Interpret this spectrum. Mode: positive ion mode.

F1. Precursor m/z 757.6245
50-100%: [184.0749 [C12H10NO+]]
0-10%: [264.2768, 354.8572, 496.3416, 754.4796]
Identity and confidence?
Fragments are those of a sphingomyelin. Mass fits SM 38:2;O2, C43H85N2O6P, as [M+H]+. Sum composition; the individual chains are not resolved. Retention time: 312 s.

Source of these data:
Organism or sample type: Homo sapiens
Mass spectrometer: maXis
Data set: DrugMetabolism
Tags: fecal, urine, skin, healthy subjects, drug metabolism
